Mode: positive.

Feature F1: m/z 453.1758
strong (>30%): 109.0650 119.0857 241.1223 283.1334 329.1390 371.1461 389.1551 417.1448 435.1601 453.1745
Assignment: Ion formula C22H29O10+; adduct and structure open. Likely class: Prenol lipids. Confidence 0.91. Observed at 5.8 min.
Fragment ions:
- 453.1745 C22H29O10+ (precursor)
- 329.1390 C19H21O5+
- 283.1334 C18H19O3+
- 241.1223 C16H17O2+
- 119.0857 C9H11+
- 109.0650 C7H9O+
Ranked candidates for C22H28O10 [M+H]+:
- CC(=O)OC1C(C)C2(O)C(O)C(=O)OC3CC4C(C)=CC(=O)C(O)C4(C)C4C1(O)OCC342: 0.10
- other: 0.90

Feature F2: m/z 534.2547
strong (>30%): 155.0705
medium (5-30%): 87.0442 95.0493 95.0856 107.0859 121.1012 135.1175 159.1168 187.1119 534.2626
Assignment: Tentative composition C24H40NO12+. Confidence 0.54. Observed at 9.9 min.
Fragment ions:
- 187.1119 C13H15O+
- 159.1168 C12H15+
- 155.0705 C8H11O3+
- 135.1175 C10H15+
- 121.1012 C9H13+
- 107.0859 C8H11+
- 95.0856 C7H11+
- 95.0493 C6H7O+
- 87.0442 C4H7O2+

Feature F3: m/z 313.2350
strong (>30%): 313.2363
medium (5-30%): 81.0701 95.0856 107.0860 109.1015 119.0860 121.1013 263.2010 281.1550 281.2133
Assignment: C16H34NaO4+; most likely C16H34O4 as [M+Na]+. No structure assigned. Likely class: Organooxygen compounds. This ion alone may not settle the call. Confidence 0.93. Observed at 10.4 min.
Fragment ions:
- 313.2363 C16H34NaO4+ (precursor)
- 121.1013 C9H13+
- 119.0860 C9H11+
- 109.1015 C8H13+
- 107.0860 C8H11+
- 95.0856 C7H11+
- 81.0701 C6H9+

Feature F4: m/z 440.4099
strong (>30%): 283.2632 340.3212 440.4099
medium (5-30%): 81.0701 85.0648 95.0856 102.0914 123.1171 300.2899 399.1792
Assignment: C27H54NO3+; most likely C27H53NO3 as [M+H]+. No structure assigned. Confidence 0.94. Observed at 10.8 min.
Fragment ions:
- 440.4099 C27H54NO3+ (precursor)
- 340.3212 C21H42NO2+
- 300.2899 C18H38NO2+
- 283.2632 C18H35O2+
- 123.1171 C9H15+
- 102.0914 C5H12NO+
- 95.0856 C7H11+
- 85.0648 C5H9O+
- 81.0701 C6H9+
Ranked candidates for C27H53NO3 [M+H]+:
- CCCCCCCCCCCCCCCC(=O)OCCN1C(C)(C)CC(O)CC1(C)C (in silico): 0.20
- other: 0.80

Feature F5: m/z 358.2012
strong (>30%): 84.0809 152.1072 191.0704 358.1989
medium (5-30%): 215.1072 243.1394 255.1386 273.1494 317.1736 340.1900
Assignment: Ion formula C21H28NO4+; adduct and structure open. Confidence 0.99. Observed at 9.6 min.
Fragment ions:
- 358.1989 C21H28NO4+ (precursor)
- 340.1900 C21H26NO3+ loss of H2O
- 273.1494 C17H21O3+ loss of C4H7NO
- 255.1386 C17H19O2+
- 215.1072 C14H15O2+
- 191.0704 C11H11O3+
- 152.1072 C9H14NO+
- 84.0809 C5H10N+

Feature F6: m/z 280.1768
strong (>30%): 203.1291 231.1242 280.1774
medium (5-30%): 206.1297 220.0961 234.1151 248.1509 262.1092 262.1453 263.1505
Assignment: C13H22N5O2+; most likely C13H21N5O2 as [M+H]+. No structure assigned. Confidence 0.89. Observed at 5.6 min.
Fragment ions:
- 280.1774 C13H22N5O2+ (precursor)
- 263.1505 C13H19N4O2+ loss of NH3
- 248.1509 C12H18N5O+ loss of CH4O
- 231.1242 C12H15N4O+ loss of CH7NO
- 220.0961 C10H12N4O2+•
- 206.1297 C11H16N3O+ loss of C2H6N2O
- 203.1291 C11H15N4+ loss of C2H7NO2

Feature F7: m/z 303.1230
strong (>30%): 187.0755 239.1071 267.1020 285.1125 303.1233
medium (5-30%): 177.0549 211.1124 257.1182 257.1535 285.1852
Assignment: Ion formula C17H19O5+; adduct and structure open. Confidence 1.00. Observed at 9.4 min.
Fragment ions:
- 303.1233 C17H19O5+ (precursor)
- 285.1125 C17H17O4+ loss of H2O
- 267.1020 C17H15O3+ loss of 2 H2O
- 257.1182 C16H17O3+ loss of CH2O2
- 239.1071 C16H15O2+ loss of CH2O2 + H2O
- 211.1124 C15H15O+ loss of C2H4O4
- 187.0755 C12H11O2+
- 177.0549 C10H9O3+

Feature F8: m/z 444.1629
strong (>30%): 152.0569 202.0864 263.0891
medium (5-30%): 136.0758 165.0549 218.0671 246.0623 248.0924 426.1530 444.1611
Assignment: C19H22N7O6+; most likely C19H21N7O6 as [M+H]+. No structure assigned. Likely class: Carboxylic acids and derivatives. Confidence 0.95. Observed at 2.5 min.
Fragment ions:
- 444.1611 C19H22N7O6+ (precursor)
- 426.1530 C19H20N7O5+ loss of H2O
- 263.0891 C10H11N6O3+
- 246.0623 C10H8N5O3+
- 202.0864 C12H12NO2+
- 165.0549 C9H9O3+
- 152.0569 C5H6N5O+
- 136.0758 C8H10NO+

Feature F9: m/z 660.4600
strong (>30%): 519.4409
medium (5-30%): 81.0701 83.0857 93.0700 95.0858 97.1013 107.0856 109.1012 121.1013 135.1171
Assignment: Fragments are those of a phosphatidylethanolamine. Mass fits PE 30:2, C35H66NO8P, as [M+H]+. Observed at 10.9 min.
Fragment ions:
- 519.4409 C33H59O4+
- 135.1171 C10H15+
- 121.1013 C9H13+
- 109.1012 C8H13+
- 107.0856 C8H11+
- 97.1013 C7H13+
- 95.0858 C7H11+
- 93.0700 C7H9+
- 83.0857 C6H11+
- 81.0701 C6H9+

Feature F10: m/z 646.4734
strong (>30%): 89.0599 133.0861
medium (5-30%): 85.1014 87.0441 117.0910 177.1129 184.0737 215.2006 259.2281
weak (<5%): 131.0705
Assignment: Level 3: related to the [M+NH4]+ ion of Polidocanol, CCCCCCCCCCCCOCCOCCOCCOCCOCCOCCOCCOCCOCCO, with +CH2O2 (+46.0055 Da). Ion C31H68NO12+, neutral C31H64O12. The link is tentative. Observed at 10.0 min.
Fragment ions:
- 215.2006 C13H27O2+
- 177.1129 C8H17O4+
- 133.0861 C6H13O3+
- 131.0705 C6H11O3+
- 117.0910 C6H13O2+
- 89.0599 C4H9O2+
- 87.0441 C4H7O2+
- 85.1014 C6H13+

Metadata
Source given for the study: environmental samples
Acquired on: Q Exactive
Material: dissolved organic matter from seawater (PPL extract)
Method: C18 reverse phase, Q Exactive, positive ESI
Extract: solid phase extraction (PPL), methanol
Data set: Lab ETNP 2017 and 2018
